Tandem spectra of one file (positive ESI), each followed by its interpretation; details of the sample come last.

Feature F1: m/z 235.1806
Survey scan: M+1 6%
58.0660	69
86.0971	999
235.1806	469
Likely formula C14H22N2O ([M+H]+, ion C14H23N2O+). Estimated probability 0.99. Retention 22.7 min.
Fragment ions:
  58.0660 C3H8N+ loss of C11H15NO
  86.0971 C5H12N+ loss of C9H11NO
  235.1806 C14H23N2O+ (precursor)

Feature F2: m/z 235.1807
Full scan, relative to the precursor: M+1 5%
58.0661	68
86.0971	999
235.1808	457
Likely formula C14H22N2O ([M+H]+, ion C14H23N2O+). Estimated probability 0.99. Retention 26.6 min.
Fragment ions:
  58.0661 C3H8N+ loss of C11H15NO
  86.0971 C5H12N+ loss of C9H11NO
  235.1808 C14H23N2O+ (precursor)

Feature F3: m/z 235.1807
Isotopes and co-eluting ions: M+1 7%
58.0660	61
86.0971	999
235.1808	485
Likely formula C14H22N2O ([M+H]+, ion C14H23N2O+). Estimated probability 0.99. Retention 21.4 min.
Fragment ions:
  58.0660 C3H8N+ loss of C11H15NO
  86.0971 C5H12N+ loss of C9H11NO
  235.1808 C14H23N2O+ (precursor)

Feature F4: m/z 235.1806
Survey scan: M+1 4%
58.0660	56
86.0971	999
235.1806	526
Likely formula C14H22N2O ([M+H]+, ion C14H23N2O+). Estimated probability 0.99. Retention 15.0 min.
Fragment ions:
  58.0660 C3H8N+ loss of C11H15NO
  86.0971 C5H12N+ loss of C9H11NO
  235.1806 C14H23N2O+ (precursor)

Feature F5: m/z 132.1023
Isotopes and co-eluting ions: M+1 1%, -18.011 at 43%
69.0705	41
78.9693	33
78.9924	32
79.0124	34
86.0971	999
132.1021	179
Likely formula C6H13NO2 ([M+H]+, ion C6H14NO2+). Likely class: Carboxylic acids and derivatives. Estimated probability 0.96. Retention 12.4 min.
Chance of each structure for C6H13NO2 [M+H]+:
  Norleucine, CCCCC(N)C(=O)O: 0.30
  Leucine, CC(C)CC(N)C(=O)O: 0.14
  something else: 0.56
Fragment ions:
  69.0705 C5H9+ loss of CH5NO2
  86.0971 C5H12N+ loss of CH2O2
  132.1021 C6H14NO2+ (precursor)

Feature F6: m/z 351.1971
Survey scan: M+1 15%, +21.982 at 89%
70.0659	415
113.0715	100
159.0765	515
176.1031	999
Ion formula C12H27N6O6+; adduct and structure open. Likely class: Carboxylic acids and derivatives. Estimated probability 1.00. Retention 12.4 min.
Fragment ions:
  70.0659 C4H8N+
  113.0715 C5H9N2O+
  159.0765 C6H11N2O3+ loss of C6H16N4O3
  176.1031 C6H14N3O3+ loss of C6H13N3O3

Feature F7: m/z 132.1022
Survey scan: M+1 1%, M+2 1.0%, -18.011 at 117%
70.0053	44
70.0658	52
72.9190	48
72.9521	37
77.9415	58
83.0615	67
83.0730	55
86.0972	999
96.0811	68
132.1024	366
Ion formula C6H14NO2+; adduct and structure open. Likely class: Carboxylic acids and derivatives. Estimated probability 0.96. Retention 18.8 min.
Fragment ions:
  70.0658 C4H8N+ loss of C2H6O2
  86.0972 C5H12N+ loss of CH2O2
  96.0811 C6H10N+ loss of 2 H2O
  132.1024 C6H14NO2+ (precursor)

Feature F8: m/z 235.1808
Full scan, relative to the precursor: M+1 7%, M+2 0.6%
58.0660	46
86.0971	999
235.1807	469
Likely formula C14H22N2O ([M+H]+, ion C14H23N2O+). Estimated probability 0.99. Retention 12.5 min.
Fragment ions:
  58.0660 C3H8N+ loss of C11H15NO
  86.0971 C5H12N+ loss of C9H11NO
  235.1807 C14H23N2O+ (precursor)

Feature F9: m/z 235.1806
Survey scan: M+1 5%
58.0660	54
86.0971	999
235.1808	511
Likely formula C14H22N2O ([M+H]+, ion C14H23N2O+). Estimated probability 0.99. Retention 20.1 min.
Fragment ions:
  58.0660 C3H8N+ loss of C11H15NO
  86.0971 C5H12N+ loss of C9H11NO
  235.1808 C14H23N2O+ (precursor)

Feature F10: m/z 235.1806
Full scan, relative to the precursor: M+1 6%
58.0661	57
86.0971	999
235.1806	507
Likely formula C14H22N2O ([M+H]+, ion C14H23N2O+). Estimated probability 0.99. Retention 18.9 min.
Fragment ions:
  58.0661 C3H8N+ loss of C11H15NO
  86.0971 C5H12N+ loss of C9H11NO
  235.1806 C14H23N2O+ (precursor)

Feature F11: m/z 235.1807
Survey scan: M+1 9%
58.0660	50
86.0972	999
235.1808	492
Likely formula C14H22N2O ([M+H]+, ion C14H23N2O+). Estimated probability 0.99. Retention 25.3 min.
Fragment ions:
  58.0660 C3H8N+ loss of C11H15NO
  86.0972 C5H12N+ loss of C9H11NO
  235.1808 C14H23N2O+ (precursor)

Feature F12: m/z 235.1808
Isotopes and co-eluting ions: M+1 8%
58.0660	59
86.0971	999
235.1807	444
Likely formula C14H22N2O ([M+H]+, ion C14H23N2O+). Estimated probability 0.99. Retention 29.1 min.
Fragment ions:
  58.0660 C3H8N+ loss of C11H15NO
  86.0971 C5H12N+ loss of C9H11NO
  235.1807 C14H23N2O+ (precursor)

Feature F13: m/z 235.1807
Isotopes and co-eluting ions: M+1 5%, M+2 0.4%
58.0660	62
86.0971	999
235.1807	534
Likely formula C14H22N2O ([M+H]+, ion C14H23N2O+). Estimated probability 0.99. Retention 16.3 min.
Fragment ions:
  58.0660 C3H8N+ loss of C11H15NO
  86.0971 C5H12N+ loss of C9H11NO
  235.1807 C14H23N2O+ (precursor)

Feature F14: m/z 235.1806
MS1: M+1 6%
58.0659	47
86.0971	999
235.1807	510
Likely formula C14H22N2O ([M+H]+, ion C14H23N2O+). Estimated probability 0.99. Retention 17.6 min.
Fragment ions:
  58.0659 C3H8N+ loss of C11H15NO
  86.0971 C5H12N+ loss of C9H11NO
  235.1807 C14H23N2O+ (precursor)

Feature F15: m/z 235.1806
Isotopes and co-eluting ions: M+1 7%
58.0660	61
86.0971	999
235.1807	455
Likely formula C14H22N2O ([M+H]+, ion C14H23N2O+). Estimated probability 0.99. Retention 24.0 min.
Fragment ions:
  58.0660 C3H8N+ loss of C11H15NO
  86.0971 C5H12N+ loss of C9H11NO
  235.1807 C14H23N2O+ (precursor)

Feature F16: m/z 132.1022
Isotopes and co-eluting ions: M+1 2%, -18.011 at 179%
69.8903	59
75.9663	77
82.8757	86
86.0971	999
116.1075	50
Likely formula C6H13NO2 ([M+H]+, ion C6H14NO2+). Likely class: Carboxylic acids and derivatives. Estimated probability 0.91. Retention 21.0 min.
Chance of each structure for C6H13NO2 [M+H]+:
  Isoleucine, CCC(C)C(N)C(=O)O: 0.27
  Leucine, CC(C)CC(N)C(=O)O: 0.06
  something else: 0.67
Fragment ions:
  86.0971 C5H12N+ loss of CH2O2

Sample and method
Sample origin: Homo sapiens
Mass spectrometer: Thermo Q Exactive HF hybrid Orbitrap
Clinical group: peanut allergic
Material: feces
Run details: allergic infant: Allergic 8 yrs; chromatography: HILIC; SeQuant ZIC-pHILIC (150 x 2.1 mm,5um)
Study: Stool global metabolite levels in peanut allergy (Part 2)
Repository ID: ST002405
